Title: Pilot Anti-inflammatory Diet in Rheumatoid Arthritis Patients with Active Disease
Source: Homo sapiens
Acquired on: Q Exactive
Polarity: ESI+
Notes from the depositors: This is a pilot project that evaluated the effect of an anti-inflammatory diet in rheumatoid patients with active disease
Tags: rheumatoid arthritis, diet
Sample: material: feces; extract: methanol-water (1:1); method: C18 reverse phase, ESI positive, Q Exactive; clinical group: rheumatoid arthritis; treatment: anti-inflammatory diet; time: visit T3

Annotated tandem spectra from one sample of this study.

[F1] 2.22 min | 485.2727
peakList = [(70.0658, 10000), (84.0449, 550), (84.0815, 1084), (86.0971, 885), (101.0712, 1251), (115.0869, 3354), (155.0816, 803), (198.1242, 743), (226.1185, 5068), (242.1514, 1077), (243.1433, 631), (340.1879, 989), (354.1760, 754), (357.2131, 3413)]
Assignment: Likely formula C21H36N6O7 ([M+H]+, ion C21H37N6O7+). Class: Polypeptides.
Annotated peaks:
70.0658 = C4H8N+
84.0449 = C4H6NO+
84.0815 = C5H10N+
86.0971 = C5H12N+
101.0712 = C4H9N2O+
115.0869 = C5H11N2O+
155.0816 = C7H11N2O2+
198.1242 = C9H16N3O2+
226.1185 = C10H16N3O3+
242.1514 = C11H20N3O3+
340.1879 = C16H26N3O5+
357.2131 = C16H29N4O5+

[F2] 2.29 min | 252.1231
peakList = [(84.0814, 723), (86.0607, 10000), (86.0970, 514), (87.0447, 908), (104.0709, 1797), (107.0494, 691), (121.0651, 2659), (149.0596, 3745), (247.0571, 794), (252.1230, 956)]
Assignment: Likely formula C13H17NO4 ([M+H]+, ion C13H18NO4+).
Annotated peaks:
84.0814 = C5H10N+
86.0607 = C4H8NO+
86.0970 = C5H12N+
87.0447 = C4H7O2+
104.0709 = C4H10NO2+
107.0494 = C7H7O+
121.0651 = C8H9O+
149.0596 = C9H9O2+
252.1230 = C13H18NO4+ precursor
Structure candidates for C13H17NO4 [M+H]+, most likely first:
O=C(O)CCCNC(=O)CCc1ccc(O)cc1 (in silico), p=21%
not listed, p=79%

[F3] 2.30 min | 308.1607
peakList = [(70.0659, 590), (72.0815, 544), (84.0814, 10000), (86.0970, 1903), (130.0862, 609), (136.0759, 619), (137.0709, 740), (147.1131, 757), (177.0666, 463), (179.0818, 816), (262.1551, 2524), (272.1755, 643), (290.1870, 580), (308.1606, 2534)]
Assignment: The ion is C15H22N3O4+.
Annotated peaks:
70.0659 = C4H8N+
72.0815 = C4H10N+
84.0814 = C5H10N+
86.0970 = C5H12N+
130.0862 = C6H12NO2+
136.0759 = C8H10NO+
137.0709 = C7H9N2O+
147.1131 = C6H15N2O2+
177.0666 = C9H9N2O2+
179.0818 = C9H11N2O2+
262.1551 = C14H20N3O2+ loss of CH2O2
308.1606 = C15H22N3O4+ precursor

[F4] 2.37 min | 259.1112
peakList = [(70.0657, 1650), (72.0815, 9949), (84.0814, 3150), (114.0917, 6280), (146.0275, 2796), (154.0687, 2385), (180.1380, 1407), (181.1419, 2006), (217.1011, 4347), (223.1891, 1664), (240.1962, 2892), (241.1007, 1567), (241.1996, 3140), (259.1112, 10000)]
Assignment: Likely formula C11H18N2O3S ([M+H]+, ion C11H19N2O3S+).
Annotated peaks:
70.0657 = C4H8N+
72.0815 = C4H10N+
84.0814 = C5H10N+
114.0917 = C6H12NO+
146.0275 = C5H8NO2S+
154.0687 = C8H12NS+
180.1380 = C11H18NO+ loss of HNO2S
217.1011 = C9H17N2O2S+ loss of C2H2O
241.1007 = C11H17N2O2S+ loss of H2O
259.1112 = C11H19N2O3S+ precursor

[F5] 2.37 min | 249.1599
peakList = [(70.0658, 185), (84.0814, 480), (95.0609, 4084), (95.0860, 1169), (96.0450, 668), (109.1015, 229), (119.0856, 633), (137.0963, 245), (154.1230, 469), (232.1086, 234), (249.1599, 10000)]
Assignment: Likely formula C14H20N2O2 ([M+H]+, ion C14H21N2O2+).
Annotated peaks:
70.0658 = C4H8N+
84.0814 = C5H10N+
95.0609 = C5H7N2+
95.0860 = C7H11+
96.0450 = C5H6NO+
109.1015 = C8H13+
119.0856 = C9H11+
137.0963 = C9H13O+
154.1230 = C9H16NO+ loss of C5H5NO
249.1599 = C14H21N2O2+ precursor

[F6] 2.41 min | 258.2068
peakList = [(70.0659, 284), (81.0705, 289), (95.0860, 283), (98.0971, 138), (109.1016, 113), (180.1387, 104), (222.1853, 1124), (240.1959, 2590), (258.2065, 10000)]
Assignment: Likely formula C14H27NO3 ([M+H]+, ion C14H28NO3+).
Annotated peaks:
70.0659 = C4H8N+
81.0705 = C6H9+
95.0860 = C7H11+
98.0971 = C6H12N+
109.1016 = C8H13+
180.1387 = C11H18NO+ loss of C3H10O2
222.1853 = C14H24NO+ loss of 2 H2O
240.1959 = C14H26NO2+ loss of H2O
258.2065 = C14H28NO3+ precursor
Structure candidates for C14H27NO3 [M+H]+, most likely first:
CC1NC(CCCCCCCC(=O)O)CCC1O, p=21%
not listed, p=79%

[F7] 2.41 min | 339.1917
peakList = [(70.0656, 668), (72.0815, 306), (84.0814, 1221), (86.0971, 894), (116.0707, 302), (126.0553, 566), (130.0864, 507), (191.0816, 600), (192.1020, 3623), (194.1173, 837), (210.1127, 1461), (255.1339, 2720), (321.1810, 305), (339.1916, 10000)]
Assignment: Tentative composition C17H27N2O5+.
Annotated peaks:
70.0656 = C4H8N+
72.0815 = C4H10N+
84.0814 = C5H10N+
86.0971 = C5H12N+
116.0707 = C5H10NO2+
126.0553 = C6H8NO2+
130.0864 = C6H12NO2+
191.0816 = C10H11N2O2+
192.1020 = C11H14NO2+
194.1173 = C11H16NO2+
210.1127 = C11H16NO3+
255.1339 = C12H19N2O4+ loss of C5H8O
321.1810 = C17H25N2O4+ loss of H2O
339.1916 = C17H27N2O5+ precursor

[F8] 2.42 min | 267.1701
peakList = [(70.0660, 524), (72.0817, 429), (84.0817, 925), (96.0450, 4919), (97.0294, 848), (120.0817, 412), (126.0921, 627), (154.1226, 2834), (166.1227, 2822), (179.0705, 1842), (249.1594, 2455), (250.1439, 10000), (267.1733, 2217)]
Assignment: The ion is C14H23N2O3+.
Annotated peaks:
70.0660 = C4H8N+
72.0817 = C4H10N+
84.0817 = C5H10N+
96.0450 = C5H6NO+
97.0294 = C5H5O2+
120.0817 = C8H10N+
126.0921 = C7H12NO+
154.1226 = C9H16NO+
166.1227 = C10H16NO+
179.0705 = C10H11O3+ loss of C4H12N2
249.1594 = C14H21N2O2+ loss of H2O
250.1439 = C14H20NO3+ loss of NH3
267.1733 = C14H23N2O3+ precursor

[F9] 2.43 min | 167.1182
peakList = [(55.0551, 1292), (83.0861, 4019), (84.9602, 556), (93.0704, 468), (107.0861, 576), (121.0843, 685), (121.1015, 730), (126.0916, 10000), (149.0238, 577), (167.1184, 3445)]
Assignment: The ion is C9H15N2O+.
Annotated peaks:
55.0551 = C4H7+
83.0861 = C6H11+ loss of C3H4N2O
93.0704 = C7H9+ loss of C2H6N2O
107.0861 = C8H11+ loss of CH4N2O
126.0916 = C7H12NO+ loss of C2H3N
167.1184 = C9H15N2O+ precursor

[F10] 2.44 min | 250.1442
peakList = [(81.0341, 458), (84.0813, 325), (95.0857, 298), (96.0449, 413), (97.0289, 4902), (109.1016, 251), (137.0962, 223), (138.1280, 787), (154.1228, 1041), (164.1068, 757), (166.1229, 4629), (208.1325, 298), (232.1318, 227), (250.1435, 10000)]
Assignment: The ion is C14H20NO3+.
Annotated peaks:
81.0341 = C5H5O+
84.0813 = C5H10N+
95.0857 = C7H11+
96.0449 = C5H6NO+
97.0289 = C5H5O2+
109.1016 = C8H13+
137.0962 = C9H13O+
138.1280 = C9H16N+
154.1228 = C9H16NO+ loss of C5H4O2
164.1068 = C10H14NO+ loss of C4H6O2
166.1229 = C10H16NO+ loss of C4H4O2
250.1435 = C14H20NO3+ precursor

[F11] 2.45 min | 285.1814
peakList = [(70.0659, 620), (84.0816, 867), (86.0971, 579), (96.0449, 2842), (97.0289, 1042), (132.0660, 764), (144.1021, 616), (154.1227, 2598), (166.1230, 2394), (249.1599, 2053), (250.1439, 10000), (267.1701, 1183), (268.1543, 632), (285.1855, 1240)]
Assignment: Likely formula C14H24N2O4 ([M+H]+, ion C14H25N2O4+).
Annotated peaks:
70.0659 = C4H8N+
84.0816 = C5H10N+
86.0971 = C5H12N+
96.0449 = C5H6NO+
97.0289 = C5H5O2+
132.0660 = C5H10NO3+
144.1021 = C7H14NO2+
154.1227 = C9H16NO+
166.1230 = C10H16NO+
249.1599 = C14H21N2O2+ loss of 2 H2O
250.1439 = C14H20NO3+ loss of H2O + NH3
267.1701 = C14H23N2O3+ loss of H2O
268.1543 = C14H22NO4+ loss of NH3

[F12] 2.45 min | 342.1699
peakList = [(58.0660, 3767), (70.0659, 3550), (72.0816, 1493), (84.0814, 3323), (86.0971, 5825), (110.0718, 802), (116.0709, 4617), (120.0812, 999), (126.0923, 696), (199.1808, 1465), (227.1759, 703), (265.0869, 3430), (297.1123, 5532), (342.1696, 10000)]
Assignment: The ion is C20H24NO4+.
Annotated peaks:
58.0660 = C3H8N+
70.0659 = C4H8N+
72.0816 = C4H10N+
84.0814 = C5H10N+
86.0971 = C5H12N+
116.0709 = C5H10NO2+
120.0812 = C8H10N+
126.0923 = C7H12NO+
265.0869 = C17H13O3+ loss of C3H11NO
297.1123 = C18H17O4+ loss of C2H7N
342.1696 = C20H24NO4+ precursor

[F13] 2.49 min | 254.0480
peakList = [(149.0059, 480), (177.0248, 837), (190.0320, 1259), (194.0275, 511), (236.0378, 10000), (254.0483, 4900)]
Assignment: Likely formula C11H11NO4S ([M+H]+, ion C11H12NO4S+).
Annotated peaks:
149.0059 = C8H5OS+
190.0320 = C10H8NOS+ loss of CH2O2 + H2O
194.0275 = C9H8NO2S+ loss of C2H4O2
236.0378 = C11H10NO3S+ loss of H2O
254.0483 = C11H12NO4S+ precursor

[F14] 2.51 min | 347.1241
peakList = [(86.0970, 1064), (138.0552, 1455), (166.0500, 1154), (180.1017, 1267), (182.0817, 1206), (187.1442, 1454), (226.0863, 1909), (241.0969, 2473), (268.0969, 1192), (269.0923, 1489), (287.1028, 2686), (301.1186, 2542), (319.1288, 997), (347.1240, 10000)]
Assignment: Likely formula C17H18N2O6 ([M+H]+, ion C17H19N2O6+).
Annotated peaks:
86.0970 = C5H12N+
138.0552 = C7H8NO2+
166.0500 = C8H8NO3+
180.1017 = C10H14NO2+
182.0817 = C9H12NO3+
226.0863 = C14H12NO2+
241.0969 = C14H13N2O2+
268.0969 = C16H14NO3+ loss of CH5NO3
269.0923 = C15H13N2O3+ loss of C2H6O3
287.1028 = C15H15N2O4+ loss of C2H4O2
301.1186 = C16H17N2O4+ loss of CH2O2
319.1288 = C16H19N2O5+ loss of CO
347.1240 = C17H19N2O6+ precursor

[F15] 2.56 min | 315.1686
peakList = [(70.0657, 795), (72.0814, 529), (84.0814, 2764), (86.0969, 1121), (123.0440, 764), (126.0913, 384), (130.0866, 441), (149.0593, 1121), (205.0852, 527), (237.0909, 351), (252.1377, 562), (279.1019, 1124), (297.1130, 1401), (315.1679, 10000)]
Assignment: Likely formula C16H24N2O3 ([M+Na]+, ion C16H24N2NaO3+). Another ion of the same compound would help confirm this.
Annotated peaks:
70.0657 = C4H8N+
72.0814 = C4H10N+
84.0814 = C5H10N+
86.0969 = C5H12N+
123.0440 = C7H7O2+
126.0913 = C7H12NO+
130.0866 = C6H12NO2+
149.0593 = C9H9O2+
315.1679 = C16H24N2NaO3+ precursor

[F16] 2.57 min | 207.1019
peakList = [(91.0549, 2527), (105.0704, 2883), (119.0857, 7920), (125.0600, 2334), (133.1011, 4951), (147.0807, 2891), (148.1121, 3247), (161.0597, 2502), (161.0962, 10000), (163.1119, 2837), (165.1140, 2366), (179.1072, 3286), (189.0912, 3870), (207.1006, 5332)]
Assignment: The ion is C12H15O3+.
Annotated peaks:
91.0549 = C7H7+
105.0704 = C8H9+
119.0857 = C9H11+ loss of C3H4O3
125.0600 = C7H9O2+ loss of C5H6O
133.1011 = C10H13+ loss of C2H2O3
147.0807 = C10H11O+ loss of C2H4O2
161.0597 = C10H9O2+ loss of C2H6O
161.0962 = C11H13O+ loss of CH2O2
163.1119 = C11H15O+ loss of CO2
179.1072 = C11H15O2+ loss of CO
189.0912 = C12H13O2+ loss of H2O
207.1006 = C12H15O3+ precursor

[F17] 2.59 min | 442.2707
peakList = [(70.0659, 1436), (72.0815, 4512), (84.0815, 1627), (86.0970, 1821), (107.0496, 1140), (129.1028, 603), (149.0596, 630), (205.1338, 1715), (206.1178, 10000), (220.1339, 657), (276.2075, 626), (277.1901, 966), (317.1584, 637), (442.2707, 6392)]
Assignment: Likely formula C25H35N3O4 ([M+H]+, ion C25H36N3O4+). Class: Phenols.
Annotated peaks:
70.0659 = C4H8N+
72.0815 = C4H10N+
84.0815 = C5H10N+
86.0970 = C5H12N+
107.0496 = C7H7O+
129.1028 = C6H13N2O+
149.0596 = C9H9O2+
205.1338 = C12H17N2O+
206.1178 = C12H16NO2+
220.1339 = C13H18NO2+
276.2075 = C16H26N3O+
442.2707 = C25H36N3O4+ precursor
Structure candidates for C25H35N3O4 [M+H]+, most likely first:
NCCCCN(CCCNC(=O)CCc1ccc(O)cc1)C(=O)CCc1ccc(O)cc1 (in silico), p=17%
O=C(CCc1ccc(O)cc1)NCCCCNCCCNC(=O)CCc1ccc(O)cc1 (in silico), p=3%
not listed, p=80%

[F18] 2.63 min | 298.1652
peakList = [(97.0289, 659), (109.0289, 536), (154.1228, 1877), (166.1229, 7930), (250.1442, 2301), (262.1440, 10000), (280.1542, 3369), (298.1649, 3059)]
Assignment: The ion is C15H24NO5+.
Annotated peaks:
97.0289 = C5H5O2+
109.0289 = C6H5O2+
154.1228 = C9H16NO+
166.1229 = C10H16NO+
250.1442 = C14H20NO3+ loss of CH4O2
262.1440 = C15H20NO3+ loss of 2 H2O
280.1542 = C15H22NO4+ loss of H2O
298.1649 = C15H24NO5+ precursor

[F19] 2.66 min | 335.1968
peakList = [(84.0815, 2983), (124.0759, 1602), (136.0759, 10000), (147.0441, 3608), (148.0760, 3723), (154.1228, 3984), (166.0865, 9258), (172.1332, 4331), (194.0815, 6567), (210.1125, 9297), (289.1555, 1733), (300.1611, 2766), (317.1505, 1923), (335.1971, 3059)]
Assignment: Likely formula C18H26N2O4 ([M+H]+, ion C18H27N2O4+).
Annotated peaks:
84.0815 = C5H10N+
124.0759 = C7H10NO+
136.0759 = C8H10NO+
147.0441 = C9H7O2+
148.0760 = C9H10NO+
154.1228 = C9H16NO+
166.0865 = C9H12NO2+
172.1332 = C9H18NO2+
194.0815 = C10H12NO3+
210.1125 = C11H16NO3+
289.1555 = C16H21N2O3+ loss of C2H6O
300.1611 = C18H22NO3+ loss of H2O + NH3
335.1971 = C18H27N2O4+ precursor

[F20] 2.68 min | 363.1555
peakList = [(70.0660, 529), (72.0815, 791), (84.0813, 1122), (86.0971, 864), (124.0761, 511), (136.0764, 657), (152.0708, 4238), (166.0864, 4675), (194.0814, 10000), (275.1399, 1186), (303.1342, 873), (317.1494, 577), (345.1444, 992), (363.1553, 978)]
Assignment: Likely formula C18H22N2O6 ([M+H]+, ion C18H23N2O6+).
Annotated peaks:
70.0660 = C4H8N+
72.0815 = C4H10N+
84.0813 = C5H10N+
86.0971 = C5H12N+
124.0761 = C7H10NO+
136.0764 = C8H10NO+
152.0708 = C8H10NO2+
166.0864 = C9H12NO2+
194.0814 = C10H12NO3+
275.1399 = C15H19N2O3+ loss of C3H4O3
303.1342 = C16H19N2O4+ loss of C2H4O2
317.1494 = C17H21N2O4+ loss of CH2O2
345.1444 = C18H21N2O5+ loss of H2O
363.1553 = C18H23N2O6+ precursor

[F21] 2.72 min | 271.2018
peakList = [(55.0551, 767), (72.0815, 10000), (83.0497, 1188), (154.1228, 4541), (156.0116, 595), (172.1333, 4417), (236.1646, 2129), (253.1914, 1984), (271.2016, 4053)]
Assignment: Likely formula C14H26N2O3 ([M+H]+, ion C14H27N2O3+).
Annotated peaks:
55.0551 = C4H7+
72.0815 = C4H10N+
83.0497 = C5H7O+
154.1228 = C9H16NO+
172.1333 = C9H18NO2+ loss of C5H9NO
236.1646 = C14H22NO2+ loss of H2O + NH3
253.1914 = C14H25N2O2+ loss of H2O
271.2016 = C14H27N2O3+ precursor
Structure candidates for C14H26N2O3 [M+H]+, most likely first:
CC(C)C(N)C(=O)NCC1(CC(=O)O)CCCCC1, p=30%
not listed, p=70%

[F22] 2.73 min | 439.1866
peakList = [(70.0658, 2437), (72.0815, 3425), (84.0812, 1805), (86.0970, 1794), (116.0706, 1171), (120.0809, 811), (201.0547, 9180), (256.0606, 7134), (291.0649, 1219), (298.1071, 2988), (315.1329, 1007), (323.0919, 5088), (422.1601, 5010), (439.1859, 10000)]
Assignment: Tentative composition C24H27N2O6+.
Annotated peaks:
70.0658 = C4H8N+
72.0815 = C4H10N+
84.0812 = C5H10N+
86.0970 = C5H12N+
116.0706 = C5H10NO2+
120.0809 = C8H10N+
201.0547 = C12H9O3+
256.0606 = C14H10NO4+
291.0649 = C18H11O4+
298.1071 = C17H16NO4+
323.0919 = C19H15O5+
422.1601 = C24H24NO6+ loss of NH3
439.1859 = C24H27N2O6+ precursor

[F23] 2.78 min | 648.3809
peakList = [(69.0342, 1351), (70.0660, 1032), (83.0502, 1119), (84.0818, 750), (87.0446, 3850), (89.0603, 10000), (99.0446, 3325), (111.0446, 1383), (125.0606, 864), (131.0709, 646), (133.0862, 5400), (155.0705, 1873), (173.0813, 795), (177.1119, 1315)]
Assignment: Likely formula C28H54O15 ([M+NH4]+, ion C28H58NO15+).
Annotated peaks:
69.0342 = C4H5O+
83.0502 = C5H7O+
87.0446 = C4H7O2+
89.0603 = C4H9O2+
99.0446 = C5H7O2+
111.0446 = C6H7O2+
125.0606 = C7H9O2+
131.0709 = C6H11O3+
133.0862 = C6H13O3+
155.0705 = C8H11O3+
173.0813 = C8H13O4+
177.1119 = C8H17O4+
Structure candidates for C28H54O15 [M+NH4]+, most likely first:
OCCOCCOCCOCCOCCOCCOC1COC2C(OCCOCCOCCOCCOCCO)COC12 (in silico), p=14%
not listed, p=86%

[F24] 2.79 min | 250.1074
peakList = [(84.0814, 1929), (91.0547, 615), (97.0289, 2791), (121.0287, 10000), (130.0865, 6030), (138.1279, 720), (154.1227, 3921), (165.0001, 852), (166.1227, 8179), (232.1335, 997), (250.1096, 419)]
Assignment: Likely formula C13H15NO4 ([M+H]+, ion C13H16NO4+).
Annotated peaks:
84.0814 = C5H10N+
91.0547 = C7H7+
97.0289 = C5H5O2+
121.0287 = C7H5O2+
130.0865 = C6H12NO2+
166.1227 = C10H16NO+ loss of C3O3
250.1096 = C13H16NO4+ precursor

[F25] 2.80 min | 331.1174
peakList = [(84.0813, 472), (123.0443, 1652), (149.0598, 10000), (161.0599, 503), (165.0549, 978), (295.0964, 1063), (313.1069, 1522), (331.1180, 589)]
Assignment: Likely formula C18H18O6 ([M+H]+, ion C18H19O6+). Class: Furanoid lignans.
Annotated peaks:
123.0443 = C7H7O2+
149.0598 = C9H9O2+
161.0599 = C10H9O2+
165.0549 = C9H9O3+
295.0964 = C18H15O4+ loss of 2 H2O
313.1069 = C18H17O5+ loss of H2O
331.1180 = C18H19O6+ precursor
Structure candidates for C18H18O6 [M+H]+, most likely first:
3,4-bis[(3,4-dihydroxyphenyl)methyl]oxolan-2-one, O=C1OCC(Cc2ccc(O)c(O)c2)C1Cc1ccc(O)c(O)c1, p=13%
O=C1OCC(Cc2cc(O)cc(O)c2)C1Cc1cc(O)cc(O)c1 (in silico), p=6%
not listed, p=81%

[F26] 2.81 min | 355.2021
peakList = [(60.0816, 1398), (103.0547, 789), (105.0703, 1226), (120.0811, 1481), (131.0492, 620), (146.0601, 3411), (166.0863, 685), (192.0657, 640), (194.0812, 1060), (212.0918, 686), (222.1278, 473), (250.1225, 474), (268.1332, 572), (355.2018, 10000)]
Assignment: The ion is C21H27N2O3+.
Annotated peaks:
60.0816 = C3H10N+
103.0547 = C8H7+
105.0703 = C8H9+
120.0811 = C8H10N+
131.0492 = C9H7O+
146.0601 = C9H8NO+
166.0863 = C9H12NO2+
192.0657 = C10H10NO3+
194.0812 = C10H12NO3+
222.1278 = C16H16N+
250.1225 = C17H16NO+
268.1332 = C17H18NO2+ loss of C4H9NO
355.2018 = C21H27N2O3+ precursor

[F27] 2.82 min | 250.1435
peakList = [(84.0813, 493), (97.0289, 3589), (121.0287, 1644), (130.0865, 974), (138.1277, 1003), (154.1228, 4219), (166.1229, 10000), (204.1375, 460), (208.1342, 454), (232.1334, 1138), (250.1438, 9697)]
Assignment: The ion is C14H20NO3+.
Annotated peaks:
84.0813 = C5H10N+
97.0289 = C5H5O2+
121.0287 = C7H5O2+
130.0865 = C6H12NO2+
138.1277 = C9H16N+
154.1228 = C9H16NO+ loss of C5H4O2
166.1229 = C10H16NO+ loss of C4H4O2
208.1342 = C12H18NO2+ loss of C2H2O
232.1334 = C14H18NO2+ loss of H2O
250.1438 = C14H20NO3+ precursor

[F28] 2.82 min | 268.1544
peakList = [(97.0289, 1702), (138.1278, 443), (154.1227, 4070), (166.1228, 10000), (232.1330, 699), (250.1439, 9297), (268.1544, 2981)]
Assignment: Likely formula C14H21NO4 ([M+H]+, ion C14H22NO4+).
Annotated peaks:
97.0289 = C5H5O2+
138.1278 = C9H16N+
154.1227 = C9H16NO+
166.1228 = C10H16NO+
232.1330 = C14H18NO2+ loss of 2 H2O
250.1439 = C14H20NO3+ loss of H2O
268.1544 = C14H22NO4+ precursor

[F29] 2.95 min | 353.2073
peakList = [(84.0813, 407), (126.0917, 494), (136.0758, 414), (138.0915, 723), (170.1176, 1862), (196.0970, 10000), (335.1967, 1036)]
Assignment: Likely formula C18H28N2O5 ([M+H]+, ion C18H29N2O5+).
Annotated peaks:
84.0813 = C5H10N+
126.0917 = C7H12NO+
136.0758 = C8H10NO+
138.0915 = C8H12NO+
170.1176 = C9H16NO2+
196.0970 = C10H14NO3+
335.1967 = C18H27N2O4+ loss of H2O

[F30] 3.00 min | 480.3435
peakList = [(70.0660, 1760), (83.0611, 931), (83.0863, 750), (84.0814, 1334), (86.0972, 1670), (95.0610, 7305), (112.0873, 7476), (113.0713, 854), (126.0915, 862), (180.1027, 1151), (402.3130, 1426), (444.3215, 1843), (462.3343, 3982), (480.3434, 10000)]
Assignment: Likely formula C26H45N3O5 ([M+H]+, ion C26H46N3O5+).
Annotated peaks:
70.0660 = C4H8N+
83.0611 = C4H7N2+
83.0863 = C6H11+
84.0814 = C5H10N+
86.0972 = C5H12N+
95.0610 = C5H7N2+
112.0873 = C5H10N3+
113.0713 = C5H9N2O+
126.0915 = C7H12NO+
180.1027 = C10H14NO2+
402.3130 = C24H40N3O2+ loss of C2H6O3
444.3215 = C26H42N3O3+ loss of 2 H2O
462.3343 = C26H44N3O4+ loss of H2O
480.3434 = C26H46N3O5+ precursor
